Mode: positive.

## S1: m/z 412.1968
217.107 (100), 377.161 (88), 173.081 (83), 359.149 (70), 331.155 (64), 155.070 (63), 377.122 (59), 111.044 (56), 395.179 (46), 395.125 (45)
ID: Likely formula C20H26O8 ([M+NH4]+, ion C20H30NO8+). Elutes at 298 s.
Peak formulas, by exact mass: 377.161 C20H25O7+ (loss of H2O + NH3); 359.149 C20H23O6+ (loss of 2 H2O + NH3); 331.155 C19H23O5+ (loss of CH7NO3); 217.107 C10H17O5+; 173.081 C8H13O4+; 155.070 C8H11O3+; 111.044 C6H7O2+

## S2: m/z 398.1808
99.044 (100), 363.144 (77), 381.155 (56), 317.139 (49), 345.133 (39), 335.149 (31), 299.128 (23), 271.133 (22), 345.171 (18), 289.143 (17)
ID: Likely formula C19H24O8 ([M+NH4]+, ion C19H28NO8+). Elutes at 299 s.
Peak formulas, by exact mass: 381.155 C19H25O8+ (loss of NH3); 363.144 C19H23O7+ (loss of H2O + NH3); 345.133 C19H21O6+ (loss of 2 H2O + NH3); 335.149 C18H23O6+ (loss of CH5NO2); 317.139 C18H21O5+ (loss of CH7NO3); 299.128 C18H19O4+ (loss of CH9NO4); 289.143 C17H21O4+; 271.133 C17H19O3+; 99.044 C5H7O2+

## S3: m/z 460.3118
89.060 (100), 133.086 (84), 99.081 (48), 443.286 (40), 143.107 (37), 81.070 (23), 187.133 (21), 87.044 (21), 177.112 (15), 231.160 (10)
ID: Likely formula C20H42O10 ([M+NH4]+, ion C20H46NO10+). Likely class: Organooxygen compounds. Elutes at 300 s.
Peak formulas, by exact mass: 443.286 C20H43O10+ (loss of NH3); 231.160 C12H23O4+; 187.133 C10H19O3+; 177.112 C8H17O4+; 143.107 C8H15O2+; 133.086 C6H13O3+; 99.081 C6H11O+; 89.060 C4H9O2+; 87.044 C4H7O2+; 81.070 C6H9+

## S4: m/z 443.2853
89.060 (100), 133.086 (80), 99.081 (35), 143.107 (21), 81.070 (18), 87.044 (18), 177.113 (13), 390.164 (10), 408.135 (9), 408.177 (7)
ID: Likely formula C20H42O10 ([M+H]+, ion C20H43O10+). Likely class: Organooxygen compounds. Elutes at 301 s.
Peak formulas, by exact mass: 177.113 C8H17O4+; 143.107 C8H15O2+; 133.086 C6H13O3+; 99.081 C6H11O+; 89.060 C4H9O2+; 87.044 C4H7O2+; 81.070 C6H9+
Chance of each structure for C20H42O10 [M+H]+: CCC(CO)(COCCOCCOCCO)COCCOCCOCCOCCO (in silico): 0.08; CCC(COCCOCCO)(COCCOCCO)COCCOCCOCCO: 0.07; CCC(O)COCCOCCOCCOCCOCCOCCOCCOCCO: 0.04; OCCOCCOCCOCCOCCCCC(O)COCCOCCOCCO (in silico): 0.03; not listed: 0.78

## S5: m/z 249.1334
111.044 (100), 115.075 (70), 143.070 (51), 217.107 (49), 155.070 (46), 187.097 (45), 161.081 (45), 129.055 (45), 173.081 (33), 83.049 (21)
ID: Likely formula C11H20O6 ([M+H]+, ion C11H21O6+). Elutes at 301 s.
Peak formulas, by exact mass: 217.107 C10H17O5+ (loss of CH4O); 187.097 C9H15O4+ (loss of C2H6O2); 173.081 C8H13O4+ (loss of C3H8O2); 161.081 C7H13O4+ (loss of C4H8O2); 155.070 C8H11O3+ (loss of C3H10O3); 143.070 C7H11O3+; 129.055 C6H9O3+; 115.075 C6H11O2+; 111.044 C6H7O2+; 83.049 C5H7O+
Chance of each structure for C11H20O6 [M+H]+: 6-O-[2-(2-hydroxyethoxy)ethyl] 1-O-methyl hexanedioate, COC(=O)CCCCC(=O)OCCOCCO (in silico): 0.13; O=C(O)CCCCCC(=O)OCCOCCO (in silico): 0.04; not listed: 0.83

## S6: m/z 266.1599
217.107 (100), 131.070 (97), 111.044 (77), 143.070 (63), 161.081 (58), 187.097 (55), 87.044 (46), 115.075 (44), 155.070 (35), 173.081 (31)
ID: Likely formula C11H20O6 ([M+NH4]+, ion C11H24NO6+). Elutes at 302 s.
Peak formulas, by exact mass: 217.107 C10H17O5+ (loss of CH7NO); 187.097 C9H15O4+ (loss of C2H9NO2); 173.081 C8H13O4+ (loss of C3H11NO2); 161.081 C7H13O4+; 155.070 C8H11O3+; 143.070 C7H11O3+; 131.070 C6H11O3+; 115.075 C6H11O2+; 111.044 C6H7O2+; 87.044 C4H7O2+
Chance of each structure for C11H20O6 [M+NH4]+: 6-O-[2-(2-hydroxyethoxy)ethyl] 1-O-methyl hexanedioate, COC(=O)CCCCC(=O)OCCOCCO (in silico): 0.15; O=C(O)CCCCCC(=O)OCCOCCO (in silico): 0.03; not listed: 0.82

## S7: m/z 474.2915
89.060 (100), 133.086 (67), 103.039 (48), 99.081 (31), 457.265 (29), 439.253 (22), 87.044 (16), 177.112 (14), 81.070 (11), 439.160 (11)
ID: Likely formula C20H40O11 ([M+NH4]+, ion C20H44NO11+). Elutes at 303 s.
Peak formulas, by exact mass: 457.265 C20H41O11+ (loss of NH3); 439.253 C20H39O10+ (loss of H2O + NH3); 177.112 C8H17O4+; 133.086 C6H13O3+; 103.039 C4H7O3+; 99.081 C6H11O+; 89.060 C4H9O2+; 87.044 C4H7O2+; 81.070 C6H9+

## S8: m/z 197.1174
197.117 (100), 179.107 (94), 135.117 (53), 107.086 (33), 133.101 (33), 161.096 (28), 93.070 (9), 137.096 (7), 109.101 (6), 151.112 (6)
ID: Neutral formula C11H16O3 ([M+H]+); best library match Loliolide, SMILES CC1(C)CC(O)CC2(C)OC(=O)C=C12. Elutes at 304 s.
Peak formulas, by exact mass: 197.117 precursor; 179.107 C11H15O2+ (loss of H2O); 161.096 C11H13O+ (loss of 2 H2O); 151.112 C10H15O+ (loss of CH2O2); 137.096 C9H13O+ (loss of C2H4O2); 135.117 C10H15+ (loss of CH2O3); 133.101 C10H13+ (loss of CH2O2 + H2O); 109.101 C8H13+ (loss of C3H4O3); 107.086 C8H11+ (loss of C3H6O3); 93.070 C7H9+

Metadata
Source given for the study: environmental samples
MS platform: Q Exactive
Setting: coral reef
Material: reef water dissolved organic matter
Title: Moorea2021 Diel PearlJam Recharge
Repository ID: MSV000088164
